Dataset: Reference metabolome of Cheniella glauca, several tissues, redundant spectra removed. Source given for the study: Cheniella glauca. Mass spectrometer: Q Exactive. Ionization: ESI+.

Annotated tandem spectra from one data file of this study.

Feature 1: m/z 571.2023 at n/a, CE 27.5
81.0342 = 55 <C5H5O+>, 85.0290 = 52 <C4H5O2+>, 105.0702 = 63 <C8H9+>, 109.0288 = 46 <C6H5O2+>, 125.0233 = 41 <C6H5O3+>,
127.0392 = 77 <C6H7O3+>, 133.0649 = 117 <C9H9O+>, 137.0598 = 256 <C8H9O2+>, 143.0339 = 56 <C6H7O4+>, 153.0183 = 999 <C7H5O4+>,
165.0911 = 78 <C10H13O2+>, 171.0289 = 102 <C7H7O5+>, 183.1015 = 60 <C10H15O3+>, 227.0547 = 59 <C10H11O6+>, 257.1383 = 104 <C13H21O5+>,
297.0601 = 40 <C13H13O8+>, 315.0708 = 117 <C13H15O9+>
What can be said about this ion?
Likely formula C26H34O14 ([M+H]+, ion C26H35O14+). (p = 0.98)

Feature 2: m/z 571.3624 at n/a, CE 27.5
55.0551 = 234 <C4H7+>, 57.0343 = 288 <C3H5O+>, 67.0550 = 846 <C5H7+>, 79.0549 = 791 <C6H7+>, 81.0705 = 611 <C6H9+>,
85.0653 = 235 <C5H9O+>, 91.0548 = 701 <C7H7+>, 93.0704 = 631 <C7H9+>, 95.0496 = 778 <C6H7O+>, 95.0860 = 298 <C7H11+>,
105.0703 = 534 <C8H9+>, 107.0495 = 176 <C7H7O+>, 107.0859 = 290 <C8H11+>, 109.0651 = 734 <C7H9O+>, 113.0600 = 482 <C6H9O2+>,
117.0701 = 225 <C9H9+>, 119.0857 = 307 <C9H11+>, 129.0700 = 215 <C10H9+>, 131.0856 = 253 <C10H11+>, 133.1011 = 199 <C10H13+>,
135.0805 = 498 <C9H11O+>, 145.1011 = 214 <C11H13+>, 147.1168 = 264 <C11H15+>, 171.1168 = 231 <C13H15+>, 217.1586 = 175 <C15H21O+>,
273.1846 = 558 <C18H25O2+>, 291.1953 = 999 <C18H27O3+>, 571.3638 = 372 <precursor>
Identity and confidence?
Composition C34H51O7+; not identified further. (p = 1.00)

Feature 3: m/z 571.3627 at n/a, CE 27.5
55.0551 = 312 <C4H7+>, 67.0550 = 898 <C5H7+>, 69.0707 = 203 <C5H9+>, 79.0549 = 999 <C6H7+>, 81.0705 = 976 <C6H9+>,
83.0498 = 226 <C5H7O+>, 91.0548 = 966 <C7H7+>, 93.0704 = 850 <C7H9+>, 95.0496 = 369 <C6H7O+>, 95.0861 = 471 <C7H11+>,
105.0703 = 797 <C8H9+>, 107.0495 = 190 <C7H7O+>, 107.0859 = 354 <C8H11+>, 109.1015 = 213 <C8H13+>, 117.0701 = 249 <C9H9+>,
119.0857 = 418 <C9H11+>, 121.1013 = 177 <C9H13+>, 129.0700 = 239 <C10H9+>, 131.0858 = 318 <C10H11+>, 133.1012 = 376 <C10H13+>,
145.1012 = 249 <C11H13+>, 147.1169 = 319 <C11H15+>, 149.0964 = 215 <C10H13O+>, 171.1170 = 284 <C13H15+>, 273.1846 = 535 <C18H25O2+>,
281.1746 = 186 <C16H25O4+>, 291.1952 = 483 <C18H27O3+>, 571.3616 = 680 <precursor>
What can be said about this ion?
Composition C34H51O7+; not identified further. (p = 1.00)

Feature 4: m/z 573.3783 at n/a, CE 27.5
55.0187 = 461 <C3H3O+>, 55.0551 = 182 <C4H7+>, 67.0550 = 516 <C5H7+>, 69.0706 = 242 <C5H9+>, 79.0549 = 529 <C6H7+>,
81.0705 = 539 <C6H9+>, 83.0497 = 126 <C5H7O+>, 91.0547 = 568 <C7H7+>, 93.0704 = 487 <C7H9+>, 95.0496 = 193 <C6H7O+>,
95.0860 = 348 <C7H11+>, 97.0653 = 751 <C6H9O+>, 105.0702 = 603 <C8H9+>, 107.0495 = 214 <C7H7O+>, 107.0858 = 201 <C8H11+>,
117.0701 = 145 <C9H9+>, 119.0857 = 359 <C9H11+>, 131.0856 = 181 <C10H11+>, 133.1013 = 256 <C10H13+>, 145.1012 = 134 <C11H13+>,
147.1168 = 278 <C11H15+>, 149.0961 = 132 <C10H13O+>, 171.1166 = 148 <C13H15+>, 179.1432 = 116 <C12H19O+>, 275.2005 = 999 <C18H27O2+>,
281.1746 = 355 <C16H25O4+>, 349.2368 = 229 <C21H33O4+>, 555.3672 = 480 <C34H51O6+>
What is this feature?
Composition C34H53O7+; not identified further. (p = 0.95)

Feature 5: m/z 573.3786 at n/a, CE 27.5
55.0551 = 428 <C4H7+>, 67.0550 = 819 <C5H7+>, 69.0707 = 284 <C5H9+>, 79.0549 = 999 <C6H7+>, 81.0705 = 714 <C6H9+>,
83.0498 = 221 <C5H7O+>, 83.0862 = 244 <C6H11+>, 91.0548 = 816 <C7H7+>, 93.0704 = 769 <C7H9+>, 95.0496 = 596 <C6H7O+>,
95.0861 = 416 <C7H11+>, 105.0703 = 574 <C8H9+>, 107.0859 = 436 <C8H11+>, 119.0857 = 360 <C9H11+>, 121.1014 = 199 <C9H13+>,
129.0700 = 182 <C10H9+>, 131.0854 = 182 <C10H11+>, 133.1014 = 274 <C10H13+>, 145.1011 = 263 <C11H13+>, 147.1169 = 341 <C11H15+>,
149.0962 = 219 <C10H13O+>, 163.1119 = 235 <C11H15O+>, 171.1168 = 243 <C13H15+>, 223.1330 = 315 <C13H19O3+>, 275.2005 = 664 <C18H27O2+>,
281.1749 = 182 <C16H25O4+>, 555.3688 = 193 <C34H51O6+>, 573.3793 = 492 <precursor>
Annotation?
Composition C34H53O7+; not identified further. (p = 0.95)

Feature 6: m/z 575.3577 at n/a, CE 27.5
55.0551 = 538 <C4H7+>, 67.0551 = 837 <C5H7+>, 69.0707 = 465 <C5H9+>, 79.0549 = 821 <C6H7+>, 81.0342 = 498 <C5H5O+>,
81.0706 = 838 <C6H9+>, 83.0862 = 404 <C6H11+>, 91.0548 = 695 <C7H7+>, 93.0704 = 564 <C7H9+>, 95.0497 = 351 <C6H7O+>,
95.0861 = 390 <C7H11+>, 97.1017 = 332 <C7H13+>, 105.0703 = 528 <C8H9+>, 107.0496 = 268 <C7H7O+>, 107.0860 = 418 <C8H11+>,
119.0858 = 449 <C9H11+>, 121.1014 = 280 <C9H13+>, 131.0857 = 300 <C10H11+>, 133.1013 = 259 <C10H13+>, 145.1013 = 227 <C11H13+>,
147.1166 = 263 <C11H15+>, 193.1225 = 353 <C12H17O2+>, 211.1324 = 335 <C12H19O3+>, 267.1594 = 256 <C15H23O4+>, 273.1850 = 347 <C18H25O2+>,
291.1955 = 999 <C18H27O3+>, 557.3468 = 443 <C33H49O7+>, 575.3585 = 804 <precursor>
What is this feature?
Composition C33H51O8+; not identified further. (p = 0.93)

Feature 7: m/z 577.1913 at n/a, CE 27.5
69.0342 = 98 <C4H5O+>, 81.0341 = 82 <C5H5O+>, 85.0290 = 129 <C4H5O2+>, 87.0082 = 44 <C3H3O3+>, 91.0548 = 42 <C7H7+>,
97.0288 = 48 <C5H5O2+>, 103.0547 = 67 <C8H7+>, 109.0287 = 71 <C6H5O2+>, 123.0442 = 228 <C7H7O2+>, 127.0391 = 135 <C6H7O3+>,
131.0492 = 65 <C9H7O+>, 137.0597 = 53 <C8H9O2+>, 145.0494 = 43 <C6H9O4+>, 147.0440 = 705 <C9H7O2+>, 159.0287 = 40 <C6H7O5+>,
161.0598 = 117 <C10H9O2+>, 181.0858 = 206 <C10H13O3+>, 183.1015 = 114 <C10H15O3+>, 189.0549 = 54 <C11H9O3+>, 237.0912 = 43 <C16H13O2+>,
297.1118 = 74 <C18H17O4+>, 329.1381 = 999 <C19H21O5+>
Identity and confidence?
Composition C28H33O13+; not identified further. (p = 0.99)

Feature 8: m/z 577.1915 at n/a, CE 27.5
69.0343 = 92 <C4H5O+>, 81.0341 = 86 <C5H5O+>, 85.0290 = 130 <C4H5O2+>, 87.0083 = 55 <C3H3O3+>, 91.0548 = 48 <C7H7+>,
97.0288 = 54 <C5H5O2+>, 103.0547 = 57 <C8H7+>, 109.0288 = 81 <C6H5O2+>, 123.0442 = 242 <C7H7O2+>, 127.0391 = 141 <C6H7O3+>,
131.0491 = 69 <C9H7O+>, 137.0596 = 50 <C8H9O2+>, 145.0495 = 41 <C6H9O4+>, 147.0440 = 728 <C9H7O2+>, 161.0599 = 112 <C10H9O2+>,
181.0858 = 206 <C10H13O3+>, 183.1016 = 132 <C10H15O3+>, 189.0544 = 54 <C11H9O3+>, 237.0908 = 40 <C16H13O2+>, 265.0857 = 45 <C17H13O3+>,
297.1119 = 74 <C18H17O4+>, 329.1381 = 999 <C19H21O5+>
Best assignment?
Likely formula C28H32O13 ([M+H]+, ion C28H33O13+). (p = 0.94)

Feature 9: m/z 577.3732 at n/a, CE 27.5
55.0550 = 291 <C4H7+>, 67.0550 = 649 <C5H7+>, 69.0706 = 170 <C5H9+>, 79.0549 = 440 <C6H7+>, 81.0705 = 753 <C6H9+>,
83.0861 = 188 <C6H11+>, 91.0547 = 381 <C7H7+>, 93.0704 = 530 <C7H9+>, 95.0495 = 186 <C6H7O+>, 95.0860 = 374 <C7H11+>,
97.1016 = 190 <C7H13+>, 105.0702 = 285 <C8H9+>, 107.0859 = 314 <C8H11+>, 109.1014 = 194 <C8H13+>, 117.0702 = 149 <C9H9+>,
119.0857 = 192 <C9H11+>, 121.1012 = 157 <C9H13+>, 123.0805 = 255 <C8H11O+>, 125.0963 = 146 <C8H13O+>, 131.0857 = 189 <C10H11+>,
133.1012 = 208 <C10H13+>, 149.0234 = 999 <C8H5O3+>, 149.1323 = 176 <C11H17+>, 193.0495 = 451 <C10H9O4+>, 269.1744 = 291 <C15H25O4+>,
273.1849 = 239 <C18H25O2+>, 291.1952 = 345 <C18H27O3+>, 559.3623 = 339 <C33H51O7+>
Best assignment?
Composition C33H53O8+; not identified further. (p = 0.93)

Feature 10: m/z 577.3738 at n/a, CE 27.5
55.0551 = 462 <C4H7+>, 67.0550 = 894 <C5H7+>, 69.0706 = 309 <C5H9+>, 79.0549 = 746 <C6H7+>, 81.0342 = 665 <C5H5O+>,
81.0705 = 999 <C6H9+>, 83.0862 = 351 <C6H11+>, 85.0291 = 257 <C4H5O2+>, 91.0548 = 695 <C7H7+>, 93.0704 = 628 <C7H9+>,
95.0496 = 430 <C6H7O+>, 95.0860 = 429 <C7H11+>, 105.0703 = 716 <C8H9+>, 107.0859 = 339 <C8H11+>, 109.1016 = 271 <C8H13+>,
119.0858 = 512 <C9H11+>, 121.1014 = 279 <C9H13+>, 131.0857 = 244 <C10H11+>, 133.1013 = 437 <C10H13+>, 145.1012 = 237 <C11H13+>,
147.1169 = 332 <C11H15+>, 149.0961 = 267 <C10H13O+>, 193.1224 = 447 <C12H17O2+>, 211.1325 = 482 <C12H19O3+>, 275.2006 = 754 <C18H27O2+>,
349.2369 = 278 <C21H33O4+>, 559.3626 = 325 <C33H51O7+>, 577.3749 = 333 <precursor>
Annotation?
Composition C33H53O8+; not identified further. (p = 0.96)

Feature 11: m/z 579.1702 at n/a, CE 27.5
71.0499 = 199 <C4H7O+>, 85.0290 = 193 <C4H5O2+>, 129.0546 = 49 <C6H9O3+>, 287.0547 = 999 <C15H11O6+>, 433.1128 = 226 <C21H21O10+>
What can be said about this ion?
Neutral formula C27H30O14 ([M+H]+); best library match Kaempferitrin, SMILES CC1OC(Oc2cc(O)c3c(=O)c(OC4OC(C)C(O)C(O)C4O)c(-c4ccc(O)cc4)oc3c2)C(O)C(O)C1O. No standard was run, so an isomer is possible. Class: Flavonoids.

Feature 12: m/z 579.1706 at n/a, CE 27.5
71.0499 = 201 <C4H7O+>, 85.0290 = 205 <C4H5O2+>, 129.0547 = 42 <C6H9O3+>, 271.0598 = 60, 287.0549 = 999 <C15H11O6+>,
303.0505 = 64, 433.1127 = 201 <C21H21O10+>
Identity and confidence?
[M+H]+ of Kaempferitrin (C27H30O14); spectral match. CC1OC(Oc2cc(O)c3c(=O)c(OC4OC(C)C(O)C(O)C4O)c(-c4ccc(O)cc4)oc3c2)C(O)C(O)C1O No standard was run, so an isomer is possible. Compound class: Phenylpropanoids and polyketides / Flavonoids.

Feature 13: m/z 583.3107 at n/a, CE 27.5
55.0551 = 318 <C4H7+>, 57.0344 = 158 <C3H5O+>, 67.0550 = 997 <C5H7+>, 69.0342 = 224 <C4H5O+>, 79.0549 = 273 <C6H7+>,
81.0342 = 999 <C5H5O+>, 81.0706 = 471 <C6H9+>, 83.0498 = 233 <C5H7O+>, 83.0862 = 203 <C6H11+>, 85.0291 = 216 <C4H5O2+>,
91.0548 = 322 <C7H7+>, 93.0704 = 223 <C7H9+>, 95.0497 = 288 <C6H7O+>, 95.0861 = 171 <C7H11+>, 97.0290 = 149 <C5H5O2+>,
97.1016 = 127 <C7H13+>, 105.0703 = 221 <C8H9+>, 109.0286 = 144 <C6H5O2+>, 109.1015 = 611 <C8H13+>, 111.0445 = 170 <C6H7O2+>,
119.0859 = 183 <C9H11+>, 173.1174 = 180 <C9H17O3+>, 193.1223 = 318 <C12H17O2+>, 211.1327 = 490 <C12H19O3+>, 229.1428 = 242 <C12H21O4+>,
439.2690 = 160 <C24H39O7+>, 479.2620 = 215, 583.3100 = 985 <precursor>
What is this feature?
Composition C30H47O11+; not identified further. (p = 0.99)

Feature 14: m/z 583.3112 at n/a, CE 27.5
55.0551 = 271 <C4H7+>, 67.0550 = 999 <C5H7+>, 69.0343 = 221 <C4H5O+>, 79.0549 = 279 <C6H7+>, 81.0341 = 880 <C5H5O+>,
81.0705 = 407 <C6H9+>, 83.0498 = 209 <C5H7O+>, 83.0862 = 218 <C6H11+>, 85.0290 = 211 <C4H5O2+>, 91.0548 = 341 <C7H7+>,
93.0705 = 233 <C7H9+>, 95.0497 = 249 <C6H7O+>, 95.0860 = 139 <C7H11+>, 97.0289 = 161 <C5H5O2+>, 97.1017 = 151 <C7H13+>,
105.0704 = 167 <C8H9+>, 107.0859 = 142 <C8H11+>, 109.0288 = 170 <C6H5O2+>, 109.1015 = 686 <C8H13+>, 111.0444 = 178 <C6H7O2+>,
119.0857 = 240 <C9H11+>, 147.1169 = 148 <C11H15+>, 173.1174 = 206 <C9H17O3+>, 193.1224 = 344 <C12H17O2+>, 211.1328 = 455 <C12H19O3+>,
229.1431 = 273 <C12H21O4+>, 439.2682 = 240 <C24H39O7+>, 583.3080 = 758 <precursor>
Which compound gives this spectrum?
Composition C30H47O11+; not identified further. (p = 0.99)

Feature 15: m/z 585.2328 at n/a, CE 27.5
65.0393 = 72 <C5H5+>, 110.0366 = 70, 111.0444 = 118 <C6H7O2+>, 121.0288 = 58 <C7H5O2+>, 125.0599 = 86 <C7H9O2+>,
151.0389 = 236 <C8H7O3+>, 153.0545 = 187 <C8H9O3+>, 240.0778 = 58, 253.0858 = 144 <C16H13O3+>, 253.1221 = 55 <C17H17O2+>,
281.0863 = 41 <C10H17O9+>, 281.1125 = 42, 283.0972 = 65 <C17H15O4+>, 299.1279 = 56 <C18H19O4+>, 309.1119 = 59 <C19H17O4+>,
313.1068 = 86 <C18H17O5+>, 327.1225 = 248 <C19H19O5+>, 341.1386 = 40 <C20H21O5+>, 359.1487 = 999 <C20H23O6+>, 371.1499 = 50 <C21H23O6+>
Annotation?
Tentative composition C31H37O11+. (p = 0.87)

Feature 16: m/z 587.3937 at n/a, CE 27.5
55.0551 = 285 <C4H7+>, 67.0550 = 996 <C5H7+>, 79.0549 = 680 <C6H7+>, 81.0341 = 371 <C5H5O+>, 81.0705 = 690 <C6H9+>,
91.0548 = 495 <C7H7+>, 93.0704 = 633 <C7H9+>, 95.0496 = 700 <C6H7O+>, 95.0860 = 511 <C7H11+>, 105.0702 = 302 <C8H9+>,
107.0493 = 159 <C7H7O+>, 107.0859 = 382 <C8H11+>, 109.0288 = 191 <C6H5O2+>, 109.1015 = 233 <C8H13+>, 117.0701 = 193 <C9H9+>,
119.0858 = 277 <C9H11+>, 121.1014 = 267 <C9H13+>, 123.0442 = 733 <C7H7O2+>, 131.0856 = 249 <C10H11+>, 135.1167 = 211 <C10H15+>,
145.1010 = 220 <C11H13+>, 163.1121 = 250 <C11H15O+>, 189.1270 = 154 <C13H17O+>, 207.1373 = 167 <C13H19O2+>, 235.1327 = 999 <C14H19O3+>,
309.1699 = 565 <C17H25O5+>, 335.2578 = 981 <C21H35O3+>, 569.3846 = 615 <C35H53O6+>
Annotation?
Composition C35H55O7+; not identified further. (p = 0.97)

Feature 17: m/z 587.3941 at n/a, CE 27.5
55.0551 = 293 <C4H7+>, 57.0344 = 159 <C3H5O+>, 67.0551 = 894 <C5H7+>, 69.0706 = 205 <C5H9+>, 79.0549 = 640 <C6H7+>,
81.0342 = 321 <C5H5O+>, 81.0706 = 746 <C6H9+>, 91.0548 = 415 <C7H7+>, 93.0705 = 594 <C7H9+>, 95.0497 = 719 <C6H7O+>,
95.0860 = 459 <C7H11+>, 105.0702 = 283 <C8H9+>, 107.0495 = 160 <C7H7O+>, 107.0861 = 393 <C8H11+>, 109.1016 = 237 <C8H13+>,
117.0701 = 209 <C9H9+>, 119.0856 = 232 <C9H11+>, 121.1013 = 203 <C9H13+>, 123.0442 = 639 <C7H7O2+>, 131.0858 = 166 <C10H11+>,
135.1167 = 198 <C10H15+>, 145.1013 = 237 <C11H13+>, 163.1120 = 192 <C11H15O+>, 217.1226 = 142 <C14H17O2+>, 235.1329 = 856 <C14H19O3+>,
309.1695 = 553 <C17H25O5+>, 335.2581 = 999 <C21H35O3+>, 569.3841 = 451 <C35H53O6+>
What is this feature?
Composition C35H55O7+; not identified further. (p = 0.97)

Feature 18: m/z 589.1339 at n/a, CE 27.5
107.0493 = 44 <C7H7O+>, 121.0288 = 51 <C7H5O2+>, 123.0443 = 307 <C7H7O2+>, 135.0441 = 89 <C8H7O2+>, 143.0337 = 41 <C6H7O4+>,
147.0441 = 147 <C9H7O2+>, 153.0183 = 371 <C7H5O4+>, 163.0390 = 135 <C9H7O3+>, 165.0550 = 47 <C9H9O3+>, 191.0339 = 999 <C10H7O4+>,
243.0652 = 172 <C14H11O4+>, 285.0756 = 384 <C16H13O5+>, 343.0805 = 40 <C18H15O7+>, 419.1130 = 46 <C24H19O7+>
What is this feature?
Likely formula C31H24O12 ([M+H]+, ion C31H25O12+). Class: Flavonoids. (p = 0.99)

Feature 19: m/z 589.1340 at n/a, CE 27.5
79.0185 = 76 <C5H3O+>, 119.0495 = 51 <C8H7O+>, 121.0285 = 42 <C7H5O2+>, 123.0442 = 704 <C7H7O2+>, 125.0237 = 51 <C6H5O3+>,
135.0439 = 66 <C8H7O2+>, 143.0340 = 108 <C6H7O4+>, 147.0440 = 262 <C9H7O2+>, 153.0182 = 999 <C7H5O4+>, 163.0390 = 81 <C9H7O3+>,
165.0547 = 69 <C9H9O3+>, 191.0338 = 689 <C10H7O4+>, 203.0338 = 43 <C11H7O4+>, 243.0653 = 93 <C14H11O4+>, 255.0649 = 48 <C15H11O4+>,
285.0754 = 200 <C16H13O5+>, 297.0751 = 41 <C17H13O5+>, 317.0662 = 48 <C16H13O7+>, 325.0705 = 46 <C18H13O6+>, 343.0810 = 187 <C18H15O7+>,
395.1125 = 46 <C22H19O7+>, 437.1235 = 72 <C24H21O8+>
What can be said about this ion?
Likely formula C31H24O12 ([M+H]+, ion C31H25O12+). Class: Flavonoids. (p = 0.98)

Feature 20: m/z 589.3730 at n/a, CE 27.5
55.0551 = 356 <C4H7+>, 67.0550 = 960 <C5H7+>, 69.0706 = 312 <C5H9+>, 79.0549 = 981 <C6H7+>, 81.0705 = 965 <C6H9+>,
91.0547 = 999 <C7H7+>, 93.0704 = 939 <C7H9+>, 95.0496 = 357 <C6H7O+>, 95.0860 = 521 <C7H11+>, 105.0702 = 810 <C8H9+>,
107.0858 = 477 <C8H11+>, 109.1015 = 403 <C8H13+>, 117.0701 = 215 <C9H9+>, 119.0858 = 410 <C9H11+>, 129.0698 = 224 <C10H9+>,
131.0855 = 219 <C10H11+>, 133.1012 = 600 <C10H13+>, 145.1013 = 210 <C11H13+>, 147.1168 = 371 <C11H15+>, 151.1116 = 258 <C10H15O+>,
171.1165 = 346 <C13H15+>, 207.1378 = 280 <C13H19O2+>, 253.1434 = 559 <C14H21O4+>, 273.1848 = 500 <C18H25O2+>, 281.1749 = 551 <C16H25O4+>,
291.1951 = 904 <C18H27O3+>, 365.2310 = 298, 571.3619 = 525 <C34H51O7+>
What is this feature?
Composition C34H53O8+; not identified further. (p = 0.95)

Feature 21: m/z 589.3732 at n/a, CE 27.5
55.0551 = 219 <C4H7+>, 57.0343 = 251 <C3H5O+>, 67.0550 = 758 <C5H7+>, 79.0549 = 762 <C6H7+>, 81.0705 = 575 <C6H9+>,
85.0654 = 197 <C5H9O+>, 91.0548 = 641 <C7H7+>, 93.0704 = 634 <C7H9+>, 95.0497 = 776 <C6H7O+>, 95.0860 = 346 <C7H11+>,
105.0703 = 479 <C8H9+>, 107.0495 = 208 <C7H7O+>, 107.0860 = 285 <C8H11+>, 109.0651 = 606 <C7H9O+>, 113.0600 = 505 <C6H9O2+>,
117.0702 = 184 <C9H9+>, 119.0857 = 289 <C9H11+>, 129.0701 = 197 <C10H9+>, 131.0856 = 253 <C10H11+>, 133.1014 = 158 <C10H13+>,
135.0805 = 468 <C9H11O+>, 143.0855 = 167 <C11H11+>, 147.1168 = 218 <C11H15+>, 171.1168 = 177 <C13H15+>, 273.1847 = 460 <C18H25O2+>,
281.1745 = 397 <C16H25O4+>, 291.1953 = 999 <C18H27O3+>, 571.3628 = 351 <C34H51O7+>
Best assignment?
Composition C34H53O8+; not identified further. (p = 0.95)

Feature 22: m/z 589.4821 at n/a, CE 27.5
55.0551 = 187 <C4H7+>, 57.0707 = 404 <C4H9+>, 67.0550 = 379 <C5H7+>, 69.0707 = 155 <C5H9+>, 71.0863 = 322 <C5H11+>,
79.0549 = 331 <C6H7+>, 81.0705 = 490 <C6H9+>, 85.1017 = 162 <C6H13+>, 91.0547 = 438 <C7H7+>, 93.0704 = 371 <C7H9+>,
95.0860 = 471 <C7H11+>, 105.0702 = 489 <C8H9+>, 107.0859 = 245 <C8H11+>, 119.0857 = 454 <C9H11+>, 121.1014 = 159 <C9H13+>,
131.0856 = 192 <C10H11+>, 133.1012 = 360 <C10H13+>, 135.1169 = 176 <C10H15+>, 145.1011 = 157 <C11H13+>, 147.1168 = 435 <C11H15+>,
159.1167 = 159 <C12H15+>, 161.1325 = 368 <C12H17+>, 175.1483 = 169 <C13H19+>, 241.1947 = 396 <C18H25+>, 259.2056 = 999 <C18H27O+>,
313.2733 = 965 <C19H37O3+>, 333.2421 = 511 <C21H33O3+>, 589.4860 = 157 <precursor>
Which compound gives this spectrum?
Likely formula C37H64O5 ([M+H]+, ion C37H65O5+). Class: Glycerolipids. (p = 0.92)
